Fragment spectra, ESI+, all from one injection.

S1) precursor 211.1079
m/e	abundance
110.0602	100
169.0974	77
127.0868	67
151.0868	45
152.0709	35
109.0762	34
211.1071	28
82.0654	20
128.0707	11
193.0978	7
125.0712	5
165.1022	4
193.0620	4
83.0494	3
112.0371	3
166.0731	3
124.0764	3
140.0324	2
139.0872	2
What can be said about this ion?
The ion is C10H15N2O3+. Possibly formed in the source. RT 0.6 min.
Assigned peaks: 211.1071 C10H15N2O3+ precursor; 193.0978 C10H13N2O2+; 169.0974 C8H13N2O2+; 165.1022 C9H13N2O+; 152.0709 C8H10NO2+; 151.0868 C8H11N2O+; 128.0707 C6H10NO2+; 127.0868 C6H11N2O+; 125.0712 C6H9N2O+; 110.0602 C6H8NO+; 109.0762 C6H9N2+; 82.0654 C5H8N+

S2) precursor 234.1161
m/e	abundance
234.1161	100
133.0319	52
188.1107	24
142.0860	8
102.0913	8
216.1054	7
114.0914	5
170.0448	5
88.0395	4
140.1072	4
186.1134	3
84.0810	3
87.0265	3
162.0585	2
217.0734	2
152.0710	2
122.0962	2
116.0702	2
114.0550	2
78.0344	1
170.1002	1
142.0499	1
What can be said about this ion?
C10H20NO3S+; most likely C10H19NO3S as [M+H]+. No structure assigned. Class: Carboxylic acids and derivatives. RT 0.7 min.
Assigned peaks: 234.1161 C10H20NO3S+ precursor; 216.1054 C10H18NO2S+; 188.1107 C9H18NOS+; 186.1134 C9H16NO3+; 162.0585 C6H12NO2S+; 142.0860 C7H12NO2+; 140.1072 C8H14NO+; 133.0319 C5H9O2S+; 114.0914 C6H12NO+; 102.0913 C5H12NO+; 88.0395 C3H6NO2+; 87.0265 C4H7S+; 84.0810 C5H10N+

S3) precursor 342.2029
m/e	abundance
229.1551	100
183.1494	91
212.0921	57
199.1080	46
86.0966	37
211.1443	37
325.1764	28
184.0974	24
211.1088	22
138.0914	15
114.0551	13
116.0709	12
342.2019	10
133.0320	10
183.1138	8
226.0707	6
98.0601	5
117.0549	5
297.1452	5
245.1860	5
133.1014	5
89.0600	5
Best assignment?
C16H28N3O5+; most likely C16H27N3O5 as [M+H]+. No structure assigned. RT 2.2 min.
Assigned peaks: 342.2019 C16H28N3O5+ precursor; 325.1764 C16H25N2O5+; 297.1452 C14H21N2O5+; 245.1860 C12H25N2O3+; 229.1551 C11H21N2O3+; 226.0707 C10H12NO5+; 212.0921 C10H14NO4+; 211.1443 C11H19N2O2+; 211.1088 C10H15N2O3+; 199.1080 C9H15N2O3+; 184.0974 C9H14NO3+; 183.1494 C10H19N2O+; 183.1138 C9H15N2O2+; 138.0914 C8H12NO+; 133.1014 C10H13+; 117.0549 C5H9O3+; 116.0709 C5H10NO2+; 114.0551 C5H8NO2+; 98.0601 C5H8NO+; 89.0600 C4H9O2+; 86.0966 C5H12N+

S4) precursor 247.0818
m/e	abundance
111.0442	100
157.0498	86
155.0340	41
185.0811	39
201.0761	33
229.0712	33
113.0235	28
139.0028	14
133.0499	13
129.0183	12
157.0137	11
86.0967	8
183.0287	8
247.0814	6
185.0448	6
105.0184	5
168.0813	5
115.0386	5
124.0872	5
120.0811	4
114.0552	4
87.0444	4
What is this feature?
Tentative composition C10H15O7+. RT 2.0 min.
Assigned peaks: 247.0814 C10H15O7+ precursor; 229.0712 C10H13O6+; 201.0761 C9H13O5+; 185.0811 C9H13O4+; 185.0448 C8H9O5+; 183.0287 C8H7O5+; 157.0498 C7H9O4+; 157.0137 C6H5O5+; 155.0340 C7H7O4+; 133.0499 C5H9O4+; 129.0183 C5H5O4+; 115.0386 C5H7O3+; 113.0235 C5H5O3+; 111.0442 C6H7O2+; 105.0184 C3H5O4+

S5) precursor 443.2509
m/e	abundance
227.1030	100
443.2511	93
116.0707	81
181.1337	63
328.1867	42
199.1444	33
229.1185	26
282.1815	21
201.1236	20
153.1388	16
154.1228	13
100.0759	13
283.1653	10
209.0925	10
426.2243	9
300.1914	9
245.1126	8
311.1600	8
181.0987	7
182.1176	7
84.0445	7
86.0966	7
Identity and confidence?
C20H35N4O7+; most likely C20H34N4O7 as [M+H]+. No structure assigned. Class: Carboxylic acids and derivatives. RT 2.0 min.
Assigned peaks: 443.2511 C20H35N4O7+ precursor; 426.2243 C20H32N3O7+; 328.1867 C15H26N3O5+; 311.1600 C15H23N2O5+; 300.1914 C14H26N3O4+; 283.1653 C14H23N2O4+; 282.1815 C14H24N3O3+; 245.1126 C10H17N2O5+; 229.1185 C10H17N2O4+; 227.1030 C10H15N2O4+; 209.0925 C10H13N2O3+; 201.1236 C9H17N2O3+; 199.1444 C10H19N2O2+; 182.1176 C10H16NO2+; 181.1337 C10H17N2O+; 154.1228 C9H16NO+; 153.1388 C9H17N2+; 116.0707 C5H10NO2+; 100.0759 C5H10NO+; 86.0966 C5H12N+; 84.0445 C4H6NO+

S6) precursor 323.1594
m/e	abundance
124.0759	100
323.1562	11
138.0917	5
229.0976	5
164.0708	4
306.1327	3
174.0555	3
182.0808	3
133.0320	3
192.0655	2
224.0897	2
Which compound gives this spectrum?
The ion is C16H23N2O5+. RT 2.2 min.
Assigned peaks: 229.0976 C13H13N2O2+; 138.0917 C8H12NO+; 124.0759 C7H10NO+

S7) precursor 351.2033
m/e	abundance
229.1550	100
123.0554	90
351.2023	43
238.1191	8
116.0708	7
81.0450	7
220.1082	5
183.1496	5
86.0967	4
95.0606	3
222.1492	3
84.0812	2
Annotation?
C17H27N4O4+; most likely C17H26N4O4 as [M+H]+. No structure assigned. RT 2.1 min.
Assigned peaks: 351.2023 C17H27N4O4+ precursor; 238.1191 C11H16N3O3+; 229.1550 C11H21N2O3+; 220.1082 C11H14N3O2+; 183.1496 C10H19N2O+; 123.0554 C6H7N2O+; 116.0708 C5H10NO2+; 86.0967 C5H12N+; 81.0450 C4H5N2+

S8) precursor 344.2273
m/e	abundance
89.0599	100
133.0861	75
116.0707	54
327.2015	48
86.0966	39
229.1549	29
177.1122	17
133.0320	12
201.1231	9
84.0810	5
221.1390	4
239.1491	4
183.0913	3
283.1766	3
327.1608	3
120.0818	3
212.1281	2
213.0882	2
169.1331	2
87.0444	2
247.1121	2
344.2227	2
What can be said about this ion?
The ion is C14H34NO8+. RT 2.1 min.
Assigned peaks: 327.2015 C14H31O8+; 239.1491 C10H23O6+; 177.1122 C8H17O4+; 133.0861 C6H13O3+; 89.0599 C4H9O2+

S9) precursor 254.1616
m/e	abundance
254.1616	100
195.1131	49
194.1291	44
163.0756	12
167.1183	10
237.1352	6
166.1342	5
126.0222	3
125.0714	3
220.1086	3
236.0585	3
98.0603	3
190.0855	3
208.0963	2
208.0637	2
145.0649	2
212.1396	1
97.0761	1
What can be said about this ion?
The ion is C11H20N5O2+. Class: Carboxylic acids and derivatives. RT 0.7 min.
Assigned peaks: 254.1616 C11H20N5O2+ precursor; 237.1352 C11H17N4O2+; 195.1131 C10H15N2O2+; 194.1291 C10H16N3O+; 167.1183 C9H15N2O+; 166.1342 C9H16N3+; 125.0714 C6H9N2O+; 98.0603 C5H8NO+

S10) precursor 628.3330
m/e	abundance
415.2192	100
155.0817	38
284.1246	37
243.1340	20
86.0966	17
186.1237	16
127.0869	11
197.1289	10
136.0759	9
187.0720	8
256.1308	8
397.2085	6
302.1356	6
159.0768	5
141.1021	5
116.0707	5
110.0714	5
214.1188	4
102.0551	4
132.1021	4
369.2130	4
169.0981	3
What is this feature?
C27H46N7O10+; most likely C27H45N7O10 as [M+H]+. No structure assigned. RT 2.1 min.
Assigned peaks: 415.2192 C18H31N4O7+; 243.1340 C11H19N2O4+; 214.1188 C9H16N3O3+; 197.1289 C10H17N2O2+; 186.1237 C8H16N3O2+; 159.0768 C6H11N2O3+; 155.0817 C7H11N2O2+; 141.1021 C7H13N2O+; 136.0759 C8H10NO+; 127.0869 C6H11N2O+; 116.0707 C5H10NO2+; 110.0714 C5H8N3+; 86.0966 C5H12N+
Possible structures for C27H45N7O10 [M+H]+ (probability): CCC(C)C(NC(=O)C(CCC(=O)O)NC(=O)CNC(=O)C1CCCN1C(=O)C(NC(=O)C(N)CC(N)=O)C(C)C)C(=O)O (in silico), p=0.08; CC(C)CC(NC(=O)C(CCC(=O)O)NC(=O)CNC(=O)C1CCCN1C(=O)C(NC(=O)C(N)CC(N)=O)C(C)C)C(=O)O (in silico), p=0.03; not listed, p=0.89

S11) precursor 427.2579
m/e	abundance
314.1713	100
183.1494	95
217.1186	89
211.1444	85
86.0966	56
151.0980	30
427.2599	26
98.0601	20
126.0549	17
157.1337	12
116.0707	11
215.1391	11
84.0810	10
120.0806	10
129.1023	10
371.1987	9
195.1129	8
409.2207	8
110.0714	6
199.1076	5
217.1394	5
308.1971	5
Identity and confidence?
C20H35N4O6+; most likely C20H34N4O6 as [M+H]+. No structure assigned. Class: Polypeptides. RT 2.0 min.
Assigned peaks: 427.2599 C20H35N4O6+ precursor; 314.1713 C14H24N3O5+; 308.1971 C16H26N3O3+; 217.1186 C9H17N2O4+; 215.1391 C10H19N2O3+; 211.1444 C11H19N2O2+; 199.1076 C9H15N2O3+; 195.1129 C10H15N2O2+; 183.1494 C10H19N2O+; 157.1337 C8H17N2O+; 151.0980 C7H11N4+; 129.1023 C6H13N2O+; 126.0549 C6H8NO2+; 120.0806 C8H10N+; 116.0707 C5H10NO2+; 110.0714 C5H8N3+; 98.0601 C5H8NO+; 86.0966 C5H12N+; 84.0810 C5H10N+
Possible structures for C20H34N4O6 [M+H]+ (probability): CC(C)CC(N)C(=O)N1CCCC1C(=O)N1CCCC1C(=O)NC(C(=O)O)C(C)O (in silico), p=0.12; CCC(C)C(N)C(=O)N1CCCC1C(=O)N1CCCC1C(=O)NC(C(=O)O)C(C)O (in silico), p=0.08; not listed, p=0.80

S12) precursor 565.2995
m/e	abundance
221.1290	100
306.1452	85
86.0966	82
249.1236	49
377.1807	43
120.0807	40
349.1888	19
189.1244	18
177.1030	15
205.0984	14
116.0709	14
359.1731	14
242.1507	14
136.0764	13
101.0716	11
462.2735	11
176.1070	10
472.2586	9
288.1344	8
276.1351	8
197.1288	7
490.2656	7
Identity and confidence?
C26H41N6O8+; most likely C26H40N6O8 as [M+H]+. No structure assigned. Class: Polypeptides. RT 2.2 min.
Assigned peaks: 490.2656 C24H36N5O6+; 377.1807 C18H25N4O5+; 306.1452 C15H20N3O4+; 288.1344 C15H18N3O3+; 276.1351 C14H18N3O3+; 249.1236 C13H17N2O3+; 242.1507 C11H20N3O3+; 221.1290 C12H17N2O2+; 205.0984 C11H13N2O2+; 197.1288 C10H17N2O2+; 189.1244 C8H17N2O3+; 177.1030 C10H13N2O+; 176.1070 C11H14NO+; 136.0764 C8H10NO+; 120.0807 C8H10N+; 116.0709 C5H10NO2+; 101.0716 C4H9N2O+; 86.0966 C5H12N+

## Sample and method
Sample origin: Mus musculus
Instrument: Q Exactive
Run details: material: feces
Dataset: IHCair BSH mouse fecal QE
MassIVE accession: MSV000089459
